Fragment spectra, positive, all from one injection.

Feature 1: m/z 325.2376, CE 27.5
strong (>40%): 55.0551 [C4H7+],67.0551 [C5H7+],69.0707 [C5H9+],79.0550 [C6H7+],81.0706 [C6H9+],83.0863 [C6H11+],93.0704 [C7H9+],95.0861 [C7H11+],109.1016 [C8H13+],133.1014 [C10H13+],151.1121 [C10H15O+],275.2004 [C18H27O2+ loss of CH6O2],293.2113 [C18H29O3+ loss of CH4O] | medium (10-40%): 62.0609,71.0863 [C5H11+],91.0549 [C7H7+],95.0499 [C6H7O+],105.0704 [C8H9+],107.0861 [C8H11+],121.1017 [C9H13+],135.1168 [C10H15+],307.2269 [C19H31O3+ loss of H2O]
What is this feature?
Ion formula C19H33O4+; adduct and structure open. Confidence 1.00.

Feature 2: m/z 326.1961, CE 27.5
strong (>40%): 111.0808 [C7H11O+],308.1853 [C17H26NO4+ loss of H2O],326.1960 [C17H28NO5+ (precursor)] | medium (10-40%): 234.1487 [C14H20NO2+ loss of C3H8O3] | weak (<10%): 69.0343 [C4H5O+],70.0659 [C4H8N+],81.0705,96.0813,98.9847,110.0967,112.0840,122.0968,139.0754,206.1541 [C13H20NO+],208.1336,235.1524,280.1909 [C16H26NO3+ loss of CH2O2],309.1881
Best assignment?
Ion formula C17H28NO5+; adduct and structure open. Confidence 1.00.

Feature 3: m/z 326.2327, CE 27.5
strong (>40%): 326.2323 [C18H32NO4+ (precursor)] | medium (10-40%): 162.1278 [C11H16N+],220.1695 [C14H22NO+],308.2216 [C18H30NO3+ loss of H2O] | weak (<10%): 67.0542 [C5H7+],94.0657 [C6H8N+],98.9846,110.0968 [C7H12N+],124.1123 [C8H14N+],125.0598 [C7H9O2+],134.0965 [C9H12N+],136.1121 [C9H14N+],148.1120 [C10H14N+],150.0916 [C9H12NO+],160.1121 [C11H14N+],188.1433,236.1647 [C14H22NO2+ loss of C4H10O2],248.1643 [C15H22NO2+ loss of C3H10O2],250.1801 [C15H24NO2+ loss of C3H8O2],268.1907 [C15H26NO3+ loss of C3H6O],276.1955 [C17H26NO2+ loss of CH6O2],294.2062 [C17H28NO3+ loss of CH4O]
Annotation?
C18H32NO4+; most likely C18H31NO4 as [M+H]+. No structure assigned. Confidence 0.84.

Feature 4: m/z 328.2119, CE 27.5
strong (>40%): 328.2116 [C17H30NO5+ (precursor)] | medium (10-40%): 224.1644 [C13H22NO2+],264.1958 [C16H26NO2+ loss of CH2O2 + H2O],282.2065 [C16H28NO3+ loss of CH2O2] | weak (<10%): 67.0548 [C5H7+],95.0496 [C6H7O+],98.9847,110.0969 [C7H12N+],113.0598 [C6H9O2+],124.1126 [C8H14N+],134.0964 [C9H12N+],136.1121 [C9H14N+],138.1277 [C9H16N+],148.1119 [C10H14N+],162.1282 [C11H16N+],166.1225 [C10H16NO+],188.1434,206.1539 [C13H20NO+],220.1690 [C14H22NO+],246.1851 [C16H24NO+ loss of CH6O4],283.2097,310.2011 [C17H28NO4+ loss of H2O]
Annotation?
Ion formula C17H30NO5+; adduct and structure open. Confidence 0.98.

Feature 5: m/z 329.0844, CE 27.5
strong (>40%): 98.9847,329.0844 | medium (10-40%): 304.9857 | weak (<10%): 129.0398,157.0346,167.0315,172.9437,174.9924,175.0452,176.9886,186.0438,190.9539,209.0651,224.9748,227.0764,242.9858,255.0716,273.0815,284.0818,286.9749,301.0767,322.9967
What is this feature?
Unknown.

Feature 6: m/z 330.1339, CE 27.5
strong (>40%): 98.9847,284.1282 [C17H18NO3+ loss of CH2O2],312.1231 [C18H18NO4+ loss of H2O] | medium (10-40%): 224.1069 [C15H14NO+],225.1148 [C15H15NO+•],254.1181 [C16H16NO2+ loss of C2H4O3],269.1050 [C16H15NO3+•],330.1350 [C18H20NO5+ (precursor)] | weak (<10%): 83.0135 [C4H3O2+],97.0654 [C6H9O+],176.9897,196.1120 [C14H14N+],202.0859 [C12H12NO2+],213.1149,216.1018 [C13H14NO2+],226.1221 [C15H16NO+],241.1098,252.1025 [C16H14NO2+ loss of C2H6O3],254.0824,256.1332 [C16H18NO2+ loss of C2H2O3],285.1316,313.1247
Best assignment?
C18H20NO5+; most likely C18H19NO5 as [M+H]+. No structure assigned. Confidence 0.91.

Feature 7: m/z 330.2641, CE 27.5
strong (>40%): 55.0551 [C4H7+],97.1017 [C7H13+],125.0964 [C8H13O+],189.1122 [C9H17O4+],277.2161 [C18H29O2+ loss of 2 H2O + NH3] | medium (10-40%): 67.0551 [C5H7+],69.0706 [C5H9+],79.0551 [C6H7+],81.0706 [C6H9+],83.0862 [C6H11+],98.9848,107.0860 [C8H11+],171.1016 [C9H15O3+],295.2271 [C18H31O3+ loss of H2O + NH3] | weak (<10%): 69.0342 [C4H5O+],71.0862 [C5H11+],93.0704 [C7H9+],99.0809 [C6H11O+],109.1019 [C8H13+],135.0805 [C9H11O+],153.0909 [C9H13O2+],278.2202
What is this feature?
C18H36NO4+; most likely C18H32O4 as [M+NH4]+. No structure assigned. Class: Fatty Acyls. Confidence 0.97.

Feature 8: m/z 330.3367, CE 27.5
strong (>40%): 330.3363 [C20H44NO2+ (precursor)] | medium (10-40%): 70.0659,88.0763 | weak (<10%): 57.0708 [C4H9+],58.0658,62.0606,71.0863 [C5H11+],85.1017 [C6H13+],98.9847,102.0917,106.0866,268.2998,286.3099 [C18H40NO+ loss of C2H4O],312.3260 [C20H42NO+ loss of H2O],313.3284
Best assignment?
Ion formula C20H44NO2+; adduct and structure open. Confidence 1.00.

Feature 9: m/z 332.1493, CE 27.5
strong (>40%): 176.1070 [C11H14NO+],204.1019 [C12H14NO2+],332.1492 [C18H22NO5+ (precursor)] | medium (10-40%): 98.9846 | weak (<10%): 120.0811,148.1120,155.0341 [C7H7O4+],158.0966,160.1124,177.1101,178.1227 [C11H16NO+],205.1079,286.1434,314.1385
Identity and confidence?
C18H22NO5+; most likely C18H21NO5 as [M+H]+. No structure assigned. Confidence 0.97.
Possible structures for C18H21NO5 [M+H]+ (probability): C=C1C(=O)C2(OC(=O)C(C)=C2OC)C23CCC(=O)N2CCCCC13 15%; COC1=C(C)C(=O)OC12C(=O)C(C)=C1CCCC(=O)N3CCCC132 4%; none of these 81%

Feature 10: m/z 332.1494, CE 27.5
strong (>40%): 155.0339 [C7H7O4+],178.1228 [C11H16NO+],332.1493 [C18H22NO5+ (precursor)] | medium (10-40%): 99.0446 [C5H7O2+] | weak (<10%): 83.0134 [C4H3O2+],98.9847,121.0650 [C8H9O+],136.0755,156.0372,176.1070,204.1019 [C12H14NO2+]
What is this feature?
C18H22NO5+; most likely C18H21NO5 as [M+H]+. No structure assigned. Class: Azepanes. Confidence 0.91.
Possible structures for C18H21NO5 [M+H]+ (probability): C=C1C(=O)C2(OC(=O)C(C)=C2OC)C23CCC(=O)N2CCCCC13 43%; COC1=C(C)C(=O)OC12C(=O)C(C)=C1CCCC(=O)N3CCCC132 26%; CC1=CC(=CCCC2OC3(C=C(C)C(=O)O3)C3CCCN23)OC1=O 4%; none of these 27%

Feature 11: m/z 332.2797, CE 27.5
strong (>40%): 72.0452 [C3H6NO+] | medium (10-40%): 60.0453 [C2H6NO+],268.2634 [C17H34NO+ loss of CH2O2 + H2O],296.2585 [C18H34NO2+ loss of 2 H2O],314.2689 [C18H36NO3+ loss of H2O],332.2796 [C18H38NO4+ (precursor)] | weak (<10%): 55.0552,57.0707 [C4H9+],58.0296 [C2H4NO+],67.0551 [C5H7+],69.0707 [C5H9+],71.0863,81.0706 [C6H9+],83.0863,85.1016,86.0606 [C4H8NO+],88.0400,95.0862 [C7H11+],98.9846,109.1018,242.2484 [C15H32NO+ loss of C3H6O3],251.2371 [C17H31O+ loss of CH7NO3]
What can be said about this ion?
Ion formula C18H38NO4+; adduct and structure open. Confidence 1.00.

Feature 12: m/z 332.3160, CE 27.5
strong (>40%): 332.3156 [C19H42NO3+ (precursor)] | medium (10-40%): 56.0504 [C3H6N+],74.0608 [C3H8NO+],88.0763 [C4H10NO+],284.2947 [C18H38NO+ loss of CH4O2] | weak (<10%): 57.0707 [C4H9+],58.0660 [C3H8N+],60.0452 [C2H6NO+],69.0706,69.9561,71.0862 [C5H11+],72.0452 [C3H6NO+],74.0244,85.1019 [C6H13+],86.0607 [C4H8NO+],91.0547 [C7H7+],98.9846,118.0864 [C5H12NO2+],122.0813 [C4H12NO3+],285.2975,314.2688,314.3050 [C19H40NO2+ loss of H2O]
Annotation?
Ion formula C19H42NO3+; adduct and structure open. Class: Organonitrogen compounds. Confidence 0.97.
Possible structures for C19H42NO3 [M]+ (probability): CCCCCCCCCCCCCCC[N+](O)(CCO)CCO (in silico) 14%; none of these 86%

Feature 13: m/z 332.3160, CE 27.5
strong (>40%): 332.3158 [C19H42NO3+ (precursor)] | medium (10-40%): 56.0504 [C3H6N+],74.0608 [C3H8NO+],88.0763 [C4H10NO+],284.2948 [C18H38NO+ loss of CH4O2] | weak (<10%): 55.0551,57.0708 [C4H9+],58.0660 [C3H8N+],60.0453 [C2H6NO+],67.0550,71.0864 [C5H11+],72.0451 [C3H6NO+],85.1018 [C6H13+],86.0606 [C4H8NO+],98.9847,118.0866 [C5H12NO2+],122.0813 [C4H12NO3+],165.0910,176.1073,204.1017,285.2979,314.3049 [C19H40NO2+ loss of H2O]
Which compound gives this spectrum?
Ion formula C19H42NO3+; adduct and structure open. Class: Organonitrogen compounds. Confidence 0.97.
Possible structures for C19H42NO3 [M]+ (probability): CCCCCCCCCCCCCCC[N+](O)(CCO)CCO (in silico) 14%; none of these 86%

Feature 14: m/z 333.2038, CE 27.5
strong (>40%): 333.2036 [C18H30NaO4+ (precursor)] | medium (10-40%): 315.1933 [C18H28NaO3+ loss of H2O] | weak (<10%): 55.0669,57.0705,60.0454,67.0549 [C5H7+],81.0706 [C6H9+],91.0551,93.0703 [C7H9+],95.0863 [C7H11+],97.0656,98.9846,109.1013,268.7592,316.1971
Identity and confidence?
C18H30NaO4+; most likely C18H30O4 as [M+Na]+. No structure assigned. Confidence 0.93.

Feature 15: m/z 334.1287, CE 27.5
strong (>40%): 334.1285 [C17H20NO6+ (precursor)] | weak (<10%): 60.0453 [C2H6NO+],67.0550 [C5H7+],69.0343 [C4H5O+],79.0548 [C6H7+],81.0703 [C6H9+],91.0547 [C7H7+],99.0447 [C5H7O2+],111.0808 [C7H11O+],123.0805 [C8H11O+],127.0395 [C6H7O3+],150.0913 [C9H12NO+],152.0707 [C8H10NO2+],155.0340 [C7H7O4+],164.1070 [C10H14NO+],178.0864 [C10H12NO2+],197.0815 [C10H13O4+],260.1288 [C15H18NO3+ loss of C2H2O3],262.1440 [C15H20NO3+ loss of C2O3],290.1393 [C16H20NO4+ loss of CO2],306.1334 [C16H20NO5+ loss of CO],316.1184 [C17H18NO5+ loss of H2O]
What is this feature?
Ion formula C17H20NO6+; adduct and structure open. Confidence 0.99.

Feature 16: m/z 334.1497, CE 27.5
strong (>40%): 137.0598 [C8H9O2+] | medium (10-40%): 155.0704 [C8H11O3+] | weak (<10%): 85.0290 [C4H5O2+],91.0548,125.0598,138.0635,151.0755,175.0752,179.0709 [C10H11O3+],263.0919 [C14H15O5+ loss of H9NO3]
Identity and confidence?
[M+NH4]+ of C14H20O8. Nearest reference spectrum 2-Hydroxy-4-(2-hydroxyethyl)phenyl-beta-D-glucopyranoside, OCCc1ccc(OC2OC(CO)C(O)C(O)C2O)c(O)c1; the fit is partial, so an isomer is as likely. (Organic oxygen compounds / Organooxygen compounds).

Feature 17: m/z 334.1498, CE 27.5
strong (>40%): 137.0598 [C8H9O2+] | weak (<10%): 85.0290,94.0418,122.0365,138.0631
Identity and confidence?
Ion formula C14H24NO8+; adduct and structure open. Class: Organooxygen compounds. Confidence 1.00.

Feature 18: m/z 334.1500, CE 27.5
strong (>40%): 137.0598 [C8H9O2+] | medium (10-40%): 155.0703 [C8H11O3+] | weak (<10%): 85.0291 [C4H5O2+],91.0548,116.0710,125.0602,138.0633,143.0817,151.0759,179.0711 [C10H11O3+],263.0909 [C14H15O5+ loss of H9NO3]
Annotation?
C14H20O8, [M+NH4]+: 2-Hydroxy-4-(2-hydroxyethyl)phenyl-beta-D-glucopyranoside or an isomer (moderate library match). OCCc1ccc(OC2OC(CO)C(O)C(O)C2O)c(O)c1. Class: Organooxygen compounds.

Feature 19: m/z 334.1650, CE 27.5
strong (>40%): 152.1070 [C9H14NO+],178.1227 [C11H16NO+],334.1644 [C18H24NO5+ (precursor)] | medium (10-40%): 134.0966 [C9H12N+],206.1176 [C12H16NO2+] | weak (<10%): 57.0708 [C4H9+],69.0342 [C4H5O+],70.0659 [C4H8N+],84.0813 [C5H10N+],85.0289,85.0654 [C5H9O+],102.0553,106.0656 [C7H8N+],124.1124 [C8H14N+],153.1107,159.1015 [C8H15O3+],160.1118,167.0702 [C9H11O3+],176.1069,236.1277,316.1537 [C18H22NO4+ loss of H2O]
What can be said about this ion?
C18H24NO5+; most likely C18H23NO5 as [M+H]+. No structure assigned. Confidence 0.84.
Possible structures for C18H23NO5 [M+H]+ (probability): COC1=C(C)C(=O)OC1=C1OC2CCCN3C(=O)CCC3C2C1C 31%; COC1=C(C)C(=O)OC1=C1OC23CCN4CCCC(O2)C4C3C1C (in silico) 4%; COC1=C(C)C(=O)OC1=C1OC23CCC4(C)NC(CC4O2)C3C1C (in silico) 3%; none of these 62%

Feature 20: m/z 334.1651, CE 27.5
strong (>40%): 260.1282 [C15H18NO3+ loss of C3H6O2],334.1648 [C18H24NO5+ (precursor)] | medium (10-40%): 119.0733 [C8H9N+•],247.1204 [C14H17NO3+•],316.1542 [C18H22NO4+ loss of H2O] | weak (<10%): 55.0187 [C3H3O+],70.0660 [C4H8N+],118.0653 [C8H8N+],125.0599 [C7H9O2+],132.0809 [C9H10N+],132.1019 [C6H14NO2+],133.0888,144.0807 [C10H10N+],158.0967 [C11H12N+],160.0758 [C10H10NO+],172.0758 [C11H10NO+],174.0914 [C11H12NO+],228.1017 [C14H14NO2+],232.1333 [C14H18NO2+],242.1181 [C15H16NO2+ loss of C3H8O3],261.1322,288.1594 [C17H22NO3+ loss of CH2O2]
What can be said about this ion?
C18H24NO5+; most likely C18H23NO5 as [M+H]+. No structure assigned. Confidence 0.96.
Possible structures for C18H23NO5 [M+H]+ (probability): CC1CC(C2CCC34OC(C=CC35CC(C)C(=O)O5)CN24)OC1=O (in silico) 11%; CC1CC(C2C=CCC3N2C(=O)CCC32CC(C)C(=O)O2)OC1=O (in silico) 3%; none of these 86%

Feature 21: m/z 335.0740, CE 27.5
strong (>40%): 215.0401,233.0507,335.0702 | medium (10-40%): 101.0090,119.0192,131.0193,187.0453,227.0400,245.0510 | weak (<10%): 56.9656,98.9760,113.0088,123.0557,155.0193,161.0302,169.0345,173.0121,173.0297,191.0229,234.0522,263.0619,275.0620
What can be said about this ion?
Unknown.

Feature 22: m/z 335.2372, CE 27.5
strong (>40%): 67.0550 [C5H7+],79.0549 [C6H7+],81.0706 [C6H9+],91.0548 [C7H7+],93.0705 [C7H9+],95.0861 [C7H11+],105.0703 [C8H9+],107.0860 [C8H11+],119.0858 [C9H11+],131.0856 [C10H11+],133.1013 [C10H13+],145.1013 [C11H13+],157.1013 [C12H13+],173.1326 [C13H17+] | medium (10-40%): 69.0707 [C5H9+],109.1015 [C8H13+],121.1016 [C9H13+],143.0856 [C11H11+],171.1169 [C13H15+],187.1481 [C14H19+],197.1323 [C15H17+],199.1484 [C15H19+]
Which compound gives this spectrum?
Tentative composition C24H31O+. Confidence 0.59.

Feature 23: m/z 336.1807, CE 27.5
strong (>40%): 182.1177 [C10H16NO2+],336.1806 [C18H26NO5+ (precursor)] | medium (10-40%): 318.1690 [C18H24NO4+ loss of H2O] | weak (<10%): 69.0344 [C4H5O+],80.0501 [C5H6N+],84.0815 [C5H10N+],94.0658 [C6H8N+],95.0862 [C7H11+],105.0702 [C8H9+],122.0967 [C8H12N+],124.1122 [C8H14N+],133.0650 [C9H9O+],150.0914 [C9H12NO+],152.1070 [C9H14NO+],168.1017 [C9H14NO2+],218.1171 [C13H16NO2+],244.1340 [C15H18NO2+ loss of C3H8O3],262.1442 [C15H20NO3+ loss of C3H6O2],272.1646 [C17H22NO2+ loss of CH2O2 + H2O],290.1389 [C16H20NO4+ loss of C2H6O],300.1588 [C18H22NO3+ loss of 2 H2O],318.1335
Best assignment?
C18H26NO5+; most likely C18H25NO5 as [M+H]+. No structure assigned. Confidence 0.94.
Possible structures for C18H25NO5 [M+H]+ (probability): CC1CC(C2CCC34OC(CCC35CC(C)C(=O)O5)CN24)OC1=O 7%; CC1CC(C2CCC34OC(CCC35CC(=O)C(C)O5)CN24)OC1=O 6%; CC1CC(C2CCC3N2CC(=O)CCC32CC(C)C(=O)O2)OC1=O (in silico) 5%; none of these 82%

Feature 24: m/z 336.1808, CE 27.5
strong (>40%): 336.1805 [C18H26NO5+ (precursor)] | medium (10-40%): 84.0815 [C5H10N+],318.1701 [C18H24NO4+ loss of H2O] | weak (<10%): 70.0660 [C4H8N+],82.0659 [C5H8N+],98.0606 [C5H8NO+],105.0704,108.0813 [C7H10N+],111.0808 [C7H11O+],122.0966 [C8H12N+],123.1046,135.1048,136.1122 [C9H14N+],153.0544 [C8H9O3+],161.0963 [C11H13O+],173.0956 [C12H13O+],181.0858 [C10H13O3+],183.0654 [C9H11O4+],220.1334 [C13H18NO2+],262.1437 [C15H20NO3+ loss of C3H6O2],290.1751 [C17H24NO3+ loss of CH2O2],319.1730
Best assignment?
C18H26NO5+; most likely C18H25NO5 as [M+H]+. No structure assigned. Confidence 0.98.

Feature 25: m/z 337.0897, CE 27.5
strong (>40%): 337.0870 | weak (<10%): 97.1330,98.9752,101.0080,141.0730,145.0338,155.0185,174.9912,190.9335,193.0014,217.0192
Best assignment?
No confident match or formula.

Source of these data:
Organism listed for the study: Stemona japonica
Instrument: Q Exactive
Data set: Reference metabolome of Stemona japonica, several tissues, redundant spectra removed
